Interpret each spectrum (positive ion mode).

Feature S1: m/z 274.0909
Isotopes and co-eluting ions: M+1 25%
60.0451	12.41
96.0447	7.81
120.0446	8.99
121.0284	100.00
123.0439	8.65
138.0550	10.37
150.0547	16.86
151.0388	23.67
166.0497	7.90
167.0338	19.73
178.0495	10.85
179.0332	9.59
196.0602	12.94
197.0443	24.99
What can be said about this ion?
Ion C11H16NO7+, likely [M+H-2H2O]+ of C11H19NO9; structure open. Likely class: Organooxygen compounds. Confidence 0.91. Retention time: 6.2 min. CE 35.
Peaks: 197.0443 C9H9O5+ (loss of C2H7NO2); 196.0602 C9H10NO4+ (loss of C2H6O3); 179.0332 C9H7O4+ (loss of C2H9NO3); 178.0495 C9H8NO3+ (loss of C2H8O4); 167.0338 C8H7O4+ (loss of C3H9NO3); 166.0497 C8H8NO3+ (loss of C3H8O4); 151.0388 C8H7O3+ (loss of C3H9NO4); 150.0547 C8H8NO2+ (loss of C3H8O5); 138.0550 C7H8NO2+ (loss of C4H8O5); 123.0439 C7H7O2+ (loss of C4H9NO5); 121.0284 C7H5O2+ (loss of C4H11NO5); 120.0446 C7H6NO+ (loss of C4H10O6); 96.0447 C5H6NO+ (loss of C6H10O6); 60.0451 C2H6NO+
Chance of each structure: N-acetylneuraminate, CC(=O)NC1C(O)CC(O)(C(=O)O)OC1C(O)C(O)CO as [M+H-2H2O]+ (30%); 5-N-Acetyl-2-deoxy-2,3-didehydro-neuraminic acid, CC(=O)NC1C(O)C=C(C(=O)O)OC1C(O)C(O)CO as [M+H-H2O]+ (21%); N-acetyl-2,7-anhydro-alpha-neuraminic acid, CC(=O)NC1C(O)CC2(C(=O)O)OC(C(O)CO)C1O2 as [M+H-H2O]+ (4%); CC(=O)NC1C2CC(O)(OC1C(O)C(O)CO)C(=O)O2 as [M+H-H2O]+ (4%); not listed (41%)

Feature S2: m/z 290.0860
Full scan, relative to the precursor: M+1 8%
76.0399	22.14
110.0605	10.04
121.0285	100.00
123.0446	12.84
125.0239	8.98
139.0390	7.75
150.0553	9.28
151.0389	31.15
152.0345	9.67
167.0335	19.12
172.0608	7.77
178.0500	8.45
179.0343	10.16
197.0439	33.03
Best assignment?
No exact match. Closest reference: N-acetylneuraminate, CC(=O)NC1C(O)CC(O)(C(=O)O)OC1C(O)C(O)CO ([M+H-2H2O]+ 274.0921), shifted by +15.9949 (+O). 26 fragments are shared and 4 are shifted. Ion formula C11H16NO8+. Most simply an extra oxygen (hydroxylated or oxidized form), position undetermined. The scaffold is a hypothesis. Retention time: 7.3 min. CE 35.
Peaks: 197.0439 C9H9O5+ (loss of C2H7NO3); 179.0343 C9H7O4+ (loss of C2H9NO4); 178.0500 C9H8NO3+ (loss of C2H8O5); 172.0608 C7H10NO4+ (loss of C4H6O4); 167.0335 C8H7O4+ (loss of C3H9NO4); 152.0345 C7H6NO3+ (loss of C4H10O5); 151.0389 C8H7O3+ (loss of C3H9NO5); 150.0553 C8H8NO2+ (loss of C3H8O6); 139.0390 C7H7O3+ (loss of C4H9NO5); 125.0239 C6H5O3+ (loss of C5H11NO5); 123.0446 C7H7O2+ (loss of C4H9NO6); 121.0285 C7H5O2+ (loss of C4H11NO6); 110.0605 C6H8NO+ (loss of C5H8O7); 76.0399 C2H6NO2+

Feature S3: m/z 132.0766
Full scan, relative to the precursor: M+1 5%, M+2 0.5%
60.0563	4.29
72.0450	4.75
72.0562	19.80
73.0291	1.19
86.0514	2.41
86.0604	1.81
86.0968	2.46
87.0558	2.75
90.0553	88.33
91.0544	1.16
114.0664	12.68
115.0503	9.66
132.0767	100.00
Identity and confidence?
Putatively Creatine (C4H9N3O2, [M+H]+): CN(CC(=O)O)C(=N)N Could also be 3-Guanidinopropionic acid (N=C(N)NCCC(=O)O). (Carboxylic acids and derivatives). Retention time: 7.6 min. CE 35.
Peaks: 132.0767 C4H10N3O2+ (precursor); 115.0503 C4H7N2O2+ (loss of NH3); 114.0664 C4H8N3O+ (loss of H2O); 90.0553 C3H8NO2+ (loss of CH2N2); 87.0558 C3H7N2O+ (loss of CH3NO)

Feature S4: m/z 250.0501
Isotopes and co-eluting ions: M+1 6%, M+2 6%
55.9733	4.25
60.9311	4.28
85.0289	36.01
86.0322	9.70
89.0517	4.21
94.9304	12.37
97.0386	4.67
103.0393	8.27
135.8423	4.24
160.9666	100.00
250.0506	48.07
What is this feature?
Ion formula C7H17KNO4S+; adduct and structure open. Another ion of the same compound would help confirm this. Confidence 0.98. Retention time: 5.2 min. CE 35.
Peaks: 250.0506 C7H17KNO4S+ (precursor); 160.9666 C3H6KO3S+ (loss of C4H11NO); 103.0393 C4H7O3+ (loss of C3H10KNOS); 85.0289 C4H5O2+ (loss of C3H12KNO2S)

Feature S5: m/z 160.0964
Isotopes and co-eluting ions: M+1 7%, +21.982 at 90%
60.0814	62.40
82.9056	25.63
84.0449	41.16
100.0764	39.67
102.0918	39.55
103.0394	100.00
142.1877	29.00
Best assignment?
Ion formula C7H14NO3+; adduct and structure open. Confidence 0.99. Retention time: 5.7 min. CE 35.
Peaks: 103.0394 C4H7O3+ (loss of C3H7N); 102.0918 C5H12NO+ (loss of C2H2O2); 100.0764 C5H10NO+ (loss of C2H4O2); 84.0449 C4H6NO+ (loss of C3H8O2); 60.0814 C3H10N+ (loss of C4H4O3)

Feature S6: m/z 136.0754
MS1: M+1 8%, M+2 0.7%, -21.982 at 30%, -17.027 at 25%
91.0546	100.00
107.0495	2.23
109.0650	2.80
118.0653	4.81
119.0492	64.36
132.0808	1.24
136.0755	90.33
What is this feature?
Ion formula C8H10NO+; adduct and structure open. Confidence 1.00. Retention time: 5.5 min. CE 35.
Peaks: 136.0755 C8H10NO+ (precursor); 119.0492 C8H7O+ (loss of NH3); 118.0653 C8H8N+ (loss of H2O); 91.0546 C7H7+ (loss of CH3NO)

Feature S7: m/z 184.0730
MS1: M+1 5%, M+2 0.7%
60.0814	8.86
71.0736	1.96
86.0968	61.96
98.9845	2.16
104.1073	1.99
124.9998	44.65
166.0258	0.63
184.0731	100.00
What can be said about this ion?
Ion formula C5H15NO4P+; adduct and structure open. May be an in-source fragment. Confidence 1.00. Retention time: 7.7 min. CE 35.
Peaks: 184.0731 C5H15NO4P+ (precursor); 124.9998 C2H6O4P+ (loss of C3H9N); 86.0968 C5H12N+ (loss of H3PO4); 60.0814 C3H10N+ (loss of C2H5O4P)

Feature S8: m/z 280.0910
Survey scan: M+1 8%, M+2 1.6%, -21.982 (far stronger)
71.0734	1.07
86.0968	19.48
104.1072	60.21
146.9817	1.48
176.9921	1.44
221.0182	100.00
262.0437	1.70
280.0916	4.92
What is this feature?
Best structure, with high confidence: Glycero-3-phosphocholine, C[N+](C)(C)CCOP(=O)([O-])OCC(O)CO (C8H20NO6P, [M+Na]+). Likely class: Glycerophospholipids. Confidence 0.98. Retention time: 7.0 min. CE 35.
Peaks: 280.0916 C8H20NNaO6P+ (precursor); 221.0182 C5H11NaO6P+ from *CCOP(=O)([O-])OCC(O)CO; 104.1072 C5H14NO+ choline; 86.0968 C5H12N+ (loss of C3H8NaO6P)
Chance of each structure for C8H20NO6P [M+Na]+: Glycero-3-phosphocholine, C[N+](C)(C)CCOP(=O)([O-])OCC(O)CO (98%); not listed (2%)

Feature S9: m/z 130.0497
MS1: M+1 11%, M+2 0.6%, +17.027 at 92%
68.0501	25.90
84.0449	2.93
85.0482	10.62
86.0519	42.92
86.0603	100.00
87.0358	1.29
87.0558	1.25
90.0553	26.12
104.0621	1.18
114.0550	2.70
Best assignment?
Ion formula C5H8NO3+; adduct and structure open. Confidence 0.99. Retention time: 6.9 min. CE 35.
Peaks: 86.0603 C4H8NO+ (loss of CO2); 68.0501 C4H6N+ (loss of CH2O3)
Chance of each structure for C5H7NO3 [M+H]+: 2,3-dihydro-1H-pyrrol-5-yl hydrogen carbonate, O=C(O)OC1=CCCN1 (17%); 3-hydroxy-7-oxa-1-azabicyclo[3.2.0]heptan-6-one, O=C1ON2CC(O)CC12 (6%); 4,5,6,6a-tetrahydro-3aH-[1,3]dioxolo[4,5-c]pyrrol-2-one, O=C1OC2CNCC2O1 (4%); not listed (73%)

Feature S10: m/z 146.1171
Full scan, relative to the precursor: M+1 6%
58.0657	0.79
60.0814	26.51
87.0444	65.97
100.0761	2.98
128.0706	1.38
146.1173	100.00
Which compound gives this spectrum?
Ion formula C7H16NO2+; adduct and structure open. Confidence 1.00. Retention time: 6.0 min. CE 35.
Peaks: 146.1173 C7H16NO2+ (precursor); 100.0761 C5H10NO+ (loss of C2H6O); 87.0444 C4H7O2+ (loss of C3H9N); 60.0814 C3H10N+ (loss of C4H6O2)

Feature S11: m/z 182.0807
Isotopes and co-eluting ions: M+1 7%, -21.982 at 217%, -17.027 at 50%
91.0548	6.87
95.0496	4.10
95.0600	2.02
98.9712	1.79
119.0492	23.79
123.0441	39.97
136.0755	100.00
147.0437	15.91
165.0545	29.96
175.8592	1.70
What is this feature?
Best structure, with high confidence: Tyrosine, NC(Cc1ccc(O)cc1)C(=O)O (C9H11NO3, [M+H]+). Likely class: Carboxylic acids and derivatives. Confidence 0.91. Retention time: 5.4 min. CE 35.
Peaks: 165.0545 C9H9O3+ (loss of NH3); 147.0437 C9H7O2+ (loss of H2O + NH3); 136.0755 C8H10NO+ tyrosine immonium; 123.0441 C7H7O2+ (loss of C2H5NO); 119.0492 C8H7O+ (loss of CH5NO2); 95.0496 C6H7O+ from *c1ccc(O)cc1; 91.0548 C7H7+ benzyl/tropylium
Chance of each structure for C9H11NO3 [M+H]+: Tyrosine, NC(Cc1ccc(O)cc1)C(=O)O (91%); not listed (9%)

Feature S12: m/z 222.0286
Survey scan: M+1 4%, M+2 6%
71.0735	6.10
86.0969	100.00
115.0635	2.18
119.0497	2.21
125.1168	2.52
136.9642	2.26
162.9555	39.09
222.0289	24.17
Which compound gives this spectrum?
Best structure, with high confidence: Phosphocholine, C[N+](C)(C)CCOP(=O)([O-])O (C5H14NO4P, [M+K]+). Confidence 0.92. Retention time: 7.5 min. CE 35.
Peaks: 222.0289 C5H14KNO4P+ (precursor); 162.9555 C2H5KO4P+ (loss of C3H9N); 86.0969 C5H12N+ (loss of H2KO4P)
Chance of each structure for C5H14NO4P [M+K]+: Phosphocholine, C[N+](C)(C)CCOP(=O)([O-])O (92%); not listed (8%)

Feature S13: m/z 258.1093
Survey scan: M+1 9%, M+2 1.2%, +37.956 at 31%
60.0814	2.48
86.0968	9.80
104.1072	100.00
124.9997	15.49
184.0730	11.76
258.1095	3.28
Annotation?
C8H21NO6P, seen as [M]+. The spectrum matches Glycero-3-phosphocholine, C(OP(=O)(O)OCC[N+](C)(C)C)C(O)CO (MSI level 2). Retention time: 7.0 min. CE 35.
Peaks: 258.1095 C8H21NO6P+ (precursor); 184.0730 C5H15NO4P+ (loss of C3H6O2); 124.9997 C2H6O4P+ (loss of C6H15NO2); 104.1072 C5H14NO+ (loss of C3H7O5P); 86.0968 C5H12N+ (loss of C3H9O6P); 60.0814 C3H10N+ (loss of C5H11O6P)

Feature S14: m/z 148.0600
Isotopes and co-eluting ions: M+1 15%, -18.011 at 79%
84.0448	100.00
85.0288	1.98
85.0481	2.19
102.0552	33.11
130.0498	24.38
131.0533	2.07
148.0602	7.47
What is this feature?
glutamic acid, C5H9NO4, [M+H]+, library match (level 2). SMILES NC(CCC(=O)O)C(=O)O. (Organic acids and derivatives > Carboxylic acids and derivatives). Retention time: 7.3 min. CE 35.
Peaks: 148.0602 C5H10NO4+ (precursor); 130.0498 C5H8NO3+ (loss of H2O); 102.0552 C4H8NO2+ (loss of CH2O2); 85.0288 C4H5O2+ (loss of CH5NO2); 84.0448 C4H6NO+ (loss of CH2O2 + H2O)

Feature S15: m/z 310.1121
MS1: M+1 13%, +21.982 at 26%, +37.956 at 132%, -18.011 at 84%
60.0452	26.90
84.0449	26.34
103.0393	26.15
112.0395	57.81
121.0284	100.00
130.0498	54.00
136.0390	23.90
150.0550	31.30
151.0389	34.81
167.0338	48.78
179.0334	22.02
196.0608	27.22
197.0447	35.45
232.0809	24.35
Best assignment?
Ion C11H20NO9+, likely [M+H]+ of C11H19NO9; structure open. Likely class: Organooxygen compounds. Confidence 0.99. Retention time: 6.2 min. CE 35.
Peaks: 232.0809 C9H14NO6+ (loss of C2H6O3); 197.0447 C9H9O5+ (loss of C2H11NO4); 196.0608 C9H10NO4+ (loss of C2H10O5); 179.0334 C9H7O4+ (loss of C2H13NO5); 167.0338 C8H7O4+ (loss of C3H13NO5); 151.0389 C8H7O3+ (loss of C3H13NO6); 150.0550 C8H8NO2+ (loss of C3H12O7); 136.0390 C7H6NO2+ (loss of C4H14O7); 130.0498 C5H8NO3+ (loss of C6H12O6); 121.0284 C7H5O2+ (loss of C4H15NO7); 112.0395 C5H6NO2+ (loss of C6H14O7); 103.0393 C4H7O3+; 84.0449 C4H6NO+; 60.0452 C2H6NO+
Chance of each structure for C11H19NO9 [M+H]+: N-acetylneuraminate, CC(=O)NC1C(O)CC(O)(C(=O)O)OC1C(O)C(O)CO (30%); Aceneuramic acid, CC(=O)NC(C(O)CC(=O)C(=O)O)C(O)C(O)C(O)CO (10%); CC(=O)NC1C(O)CC(O)(C(=O)O)OC(C(O)CO)C1O (4%); CC(=O)NC1C(O)CC2(OC1C(O)C(O)CO)OC2(O)O (4%); CC(=O)NC(C(O)C(O)CO)C1OC(O)(C(=O)O)CC1O (4%); not listed (48%)

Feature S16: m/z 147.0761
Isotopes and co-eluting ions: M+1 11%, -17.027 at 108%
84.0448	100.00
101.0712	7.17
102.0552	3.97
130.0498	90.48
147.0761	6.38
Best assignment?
Best structure, with high confidence: Glutamine, NC(=O)CCC(N)C(=O)O (C5H10N2O3, [M+H]+). Likely class: Carboxylic acids and derivatives. Confidence 0.91. Retention time: 6.8 min. CE 35.
Peaks: 147.0761 C5H11N2O3+ (precursor); 130.0498 C5H8NO3+ (loss of NH3); 101.0712 C4H9N2O+ (loss of CH2O2); 84.0448 C4H6NO+ (loss of CH5NO2)
Chance of each structure for C5H10N2O3 [M+H]+: Glutamine, NC(=O)CCC(N)C(=O)O (91%); not listed (9%)

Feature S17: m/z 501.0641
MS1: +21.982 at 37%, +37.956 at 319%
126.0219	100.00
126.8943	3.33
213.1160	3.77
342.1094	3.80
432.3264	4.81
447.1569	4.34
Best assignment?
Unassigned. Retention time: 6.4 min. CE 35.

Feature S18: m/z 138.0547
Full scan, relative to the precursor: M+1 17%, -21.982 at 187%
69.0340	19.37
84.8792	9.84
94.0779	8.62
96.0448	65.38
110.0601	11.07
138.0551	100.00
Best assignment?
Ion formula C7H8NO2+; adduct and structure open. Confidence 0.98. Retention time: 7.5 min. CE 35.
Peaks: 138.0551 C7H8NO2+ (precursor); 110.0601 C6H8NO+ (loss of CO); 96.0448 C5H6NO+ (loss of C2H2O); 69.0340 C4H5O+ (loss of C3H3NO)

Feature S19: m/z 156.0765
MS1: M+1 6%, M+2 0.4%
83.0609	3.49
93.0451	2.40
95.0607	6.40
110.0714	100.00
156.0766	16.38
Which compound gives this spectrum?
Best structure, with high confidence: histidine, NC(Cc1c[nH]cn1)C(=O)O (C6H9N3O2, [M+H]+). Confidence 0.91. Retention time: 6.8 min. CE 35.
Peaks: 156.0766 C6H10N3O2+ (precursor); 110.0714 C5H8N3+ histidine immonium; 95.0607 C5H7N2+ (loss of CH3NO2)
Chance of each structure for C6H9N3O2 [M+H]+: histidine, NC(Cc1c[nH]cn1)C(=O)O (91%); not listed (9%)

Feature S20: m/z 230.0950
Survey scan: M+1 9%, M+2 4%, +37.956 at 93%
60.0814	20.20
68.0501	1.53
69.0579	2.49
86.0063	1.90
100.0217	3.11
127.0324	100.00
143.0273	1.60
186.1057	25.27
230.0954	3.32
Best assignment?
Level 2: Ergothioneine | C9H15N3O2S | [M+H]+ | C[N+](C)(C)C(Cc1c[nH]c(=S)[nH]1)C(=O)[O-] No standard was run, so an isomer is possible. (Organic acids and derivatives > Carboxylic acids and derivatives). Retention time: 7.1 min. CE 35.
Peaks: 230.0954 C9H16N3O2S+ (precursor); 186.1057 C8H16N3S+ (loss of CO2); 143.0273 C5H7N2OS+ (loss of C4H9NO); 127.0324 C5H7N2S+ (loss of C4H9NO2); 100.0217 C4H6NS+ (loss of C5H10N2O2); 86.0063 C3H4NS+ (loss of C6H12N2O2); 68.0501 C4H6N+ (loss of C5H10N2O2S); 60.0814 C3H10N+ protonated trimethylamine

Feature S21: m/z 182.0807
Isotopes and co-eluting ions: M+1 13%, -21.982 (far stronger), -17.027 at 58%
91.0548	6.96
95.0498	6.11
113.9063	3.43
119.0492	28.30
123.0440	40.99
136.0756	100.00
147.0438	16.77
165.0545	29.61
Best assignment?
Best structure, with high confidence: Tyrosine, NC(Cc1ccc(O)cc1)C(=O)O (C9H11NO3, [M+H]+). Likely class: Carboxylic acids and derivatives. Confidence 0.92. Retention time: 5.8 min. CE 35.
Peaks: 165.0545 C9H9O3+ (loss of NH3); 147.0438 C9H7O2+ (loss of H2O + NH3); 136.0756 C8H10NO+ tyrosine immonium; 123.0440 C7H7O2+ (loss of C2H5NO); 119.0492 C8H7O+ (loss of CH5NO2); 95.0498 C6H7O+ from *c1ccc(O)cc1; 91.0548 C7H7+ benzyl/tropylium
Chance of each structure for C9H11NO3 [M+H]+: Tyrosine, NC(Cc1ccc(O)cc1)C(=O)O (92%); not listed (8%)

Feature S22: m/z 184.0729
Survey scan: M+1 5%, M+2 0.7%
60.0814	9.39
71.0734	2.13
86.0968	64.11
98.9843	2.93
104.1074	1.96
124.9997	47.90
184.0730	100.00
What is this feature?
Ion formula C5H15NO4P+; adduct and structure open. Confidence 1.00. Retention time: 7.3 min. CE 35.
Peaks: 184.0730 C5H15NO4P+ (precursor); 124.9997 C2H6O4P+ (loss of C3H9N); 98.9843 H4O4P+ (loss of C5H11N); 86.0968 C5H12N+ (loss of H3PO4); 60.0814 C3H10N+ (loss of C2H5O4P)

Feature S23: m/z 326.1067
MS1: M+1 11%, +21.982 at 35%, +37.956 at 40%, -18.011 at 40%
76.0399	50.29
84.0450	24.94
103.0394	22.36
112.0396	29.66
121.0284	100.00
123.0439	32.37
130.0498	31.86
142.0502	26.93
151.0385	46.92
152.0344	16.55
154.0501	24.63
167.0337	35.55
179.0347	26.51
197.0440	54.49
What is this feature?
C11H19NO10, seen as [M+H]+. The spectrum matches N-Glycolylneuraminic acid, O=C(CO)NC1C(O)CC(O)(C(=O)O)OC1C(O)C(O)CO (MSI level 2). Retention time: 7.2 min. CE 35.
Peaks: 197.0440 C9H9O5+ (loss of C2H11NO5); 179.0347 C9H7O4+ (loss of C2H13NO6); 167.0337 C8H7O4+ (loss of C3H13NO6); 154.0501 C7H8NO3+ (loss of C4H12O7); 152.0344 C7H6NO3+ (loss of C4H14O7); 151.0385 C8H7O3+ (loss of C3H13NO7); 142.0502 C6H8NO3+ (loss of C5H12O7); 130.0498 C5H8NO3+ (loss of C6H12O7); 123.0439 C7H7O2+; 121.0284 C7H5O2+; 112.0396 C5H6NO2+; 103.0394 C4H7O3+; 84.0450 C4H6NO+; 76.0399 C2H6NO2+

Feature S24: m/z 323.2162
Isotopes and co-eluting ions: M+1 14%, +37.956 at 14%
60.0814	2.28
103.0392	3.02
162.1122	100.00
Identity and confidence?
Ion formula C14H31N2O6+; adduct and structure open. Confidence 1.00. Retention time: 6.1 min. CE 35.
Peaks: 162.1122 C7H16NO3+ (loss of C7H15NO3)

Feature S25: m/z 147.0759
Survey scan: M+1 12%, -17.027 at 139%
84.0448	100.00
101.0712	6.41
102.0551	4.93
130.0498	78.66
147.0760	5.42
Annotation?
Best structure, with high confidence: Glutamine, NC(=O)CCC(N)C(=O)O (C5H10N2O3, [M+H]+). Likely class: Carboxylic acids and derivatives. Confidence 0.91. Retention time: 7.1 min. CE 35.
Peaks: 147.0760 C5H11N2O3+ (precursor); 130.0498 C5H8NO3+ (loss of NH3); 102.0551 C4H8NO2+ (loss of CH3NO); 101.0712 C4H9N2O+ (loss of CH2O2); 84.0448 C4H6NO+ (loss of CH5NO2)
Chance of each structure for C5H10N2O3 [M+H]+: Glutamine, NC(=O)CCC(N)C(=O)O (91%); not listed (9%)

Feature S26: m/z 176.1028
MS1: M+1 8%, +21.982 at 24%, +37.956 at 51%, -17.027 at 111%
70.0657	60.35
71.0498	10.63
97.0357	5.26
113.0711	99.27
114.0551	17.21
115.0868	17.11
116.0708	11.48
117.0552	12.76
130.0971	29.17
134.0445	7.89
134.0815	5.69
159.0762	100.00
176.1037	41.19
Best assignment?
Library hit: Citrulline; C6H13N3O3; [M+H]+; NC(=O)NCCCC(N)C(=O)O. Retention time: 7.5 min. CE 35.
Peaks: 176.1037 C6H14N3O3+ (precursor); 159.0762 C6H11N2O3+ (loss of NH3); 130.0971 C5H12N3O+ (loss of CH2O2); 116.0708 C5H10NO2+ from *CCCC(N)C(=O)O; 115.0868 C5H11N2O+ (loss of CH3NO2); 114.0551 C5H8NO2+ (loss of CH6N2O); 113.0711 C5H9N2O+ (loss of CH5NO2); 70.0657 C4H8N+ (loss of C2H6N2O3)

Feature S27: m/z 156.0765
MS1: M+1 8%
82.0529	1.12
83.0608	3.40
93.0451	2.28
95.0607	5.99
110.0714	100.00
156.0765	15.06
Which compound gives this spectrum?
Neutral formula C6H9N3O2 ([M+H]+); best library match histidine, SMILES NC(Cc1cnc[nH]1)C(=O)O. Regioisomers cannot be ruled out by MS2. Retention time: 6.4 min. CE 35.
Peaks: 156.0765 C6H10N3O2+ (precursor); 110.0714 C5H8N3+ histidine immonium; 95.0607 C5H7N2+ (loss of CH3NO2); 93.0451 C5H5N2+ (loss of CH5NO2); 83.0608 C4H7N2+ from *Cc1cnc[nH]1

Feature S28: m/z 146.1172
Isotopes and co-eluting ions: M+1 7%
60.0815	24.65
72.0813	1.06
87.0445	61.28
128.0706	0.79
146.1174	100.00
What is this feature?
Ion formula C7H16NO2+; adduct and structure open. Confidence 1.00. Retention time: 6.4 min. CE 35.
Peaks: 146.1174 C7H16NO2+ (precursor); 87.0445 C4H7O2+ (loss of C3H9N); 60.0815 C3H10N+ (loss of C4H6O2)

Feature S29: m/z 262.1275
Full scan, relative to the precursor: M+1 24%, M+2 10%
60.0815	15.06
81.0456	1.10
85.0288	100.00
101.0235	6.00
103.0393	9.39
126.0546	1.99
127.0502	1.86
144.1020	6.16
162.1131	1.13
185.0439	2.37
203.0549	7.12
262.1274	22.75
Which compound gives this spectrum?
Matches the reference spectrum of CAR 4:1;O2: C11H19NO6, ion [M+H]+. (acylcarnitine). Retention time: 5.9 min. CE 35.
Peaks: 262.1274 C11H20NO6+ (precursor); 203.0549 C8H11O6+ (loss of C3H9N); 185.0439 C8H9O5+ (loss of C3H11NO); 144.1020 C7H14NO2+ (loss of C4H6O4); 103.0393 C4H7O3+ (loss of C7H13NO3); 101.0235 C4H5O3+ (loss of C7H15NO3); 85.0288 C4H5O2+ (loss of C7H15NO4); 60.0815 C3H10N+

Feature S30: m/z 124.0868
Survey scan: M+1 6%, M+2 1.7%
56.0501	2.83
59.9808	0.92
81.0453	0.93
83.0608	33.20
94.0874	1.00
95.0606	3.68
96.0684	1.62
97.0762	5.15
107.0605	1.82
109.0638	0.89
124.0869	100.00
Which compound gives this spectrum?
Ion formula C6H10N3+; adduct and structure open. Confidence 1.00. Retention time: 5.3 min. CE 35.
Peaks: 124.0869 C6H10N3+ (precursor); 107.0605 C6H7N2+ (loss of NH3); 97.0762 C5H9N2+ (loss of HCN); 95.0606 C5H7N2+ (loss of CH3N); 83.0608 C4H7N2+ (loss of C2H3N); 56.0501 C3H6N+ (loss of C3H4N2)

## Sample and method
Species: Mus musculus
Instrument: Thermo Q Exactive Orbitrap
Study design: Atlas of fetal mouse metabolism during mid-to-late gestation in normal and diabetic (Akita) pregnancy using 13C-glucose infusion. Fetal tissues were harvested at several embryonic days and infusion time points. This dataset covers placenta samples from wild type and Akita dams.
Material: placenta
Genotype: Akita (diabetic dam)
Method: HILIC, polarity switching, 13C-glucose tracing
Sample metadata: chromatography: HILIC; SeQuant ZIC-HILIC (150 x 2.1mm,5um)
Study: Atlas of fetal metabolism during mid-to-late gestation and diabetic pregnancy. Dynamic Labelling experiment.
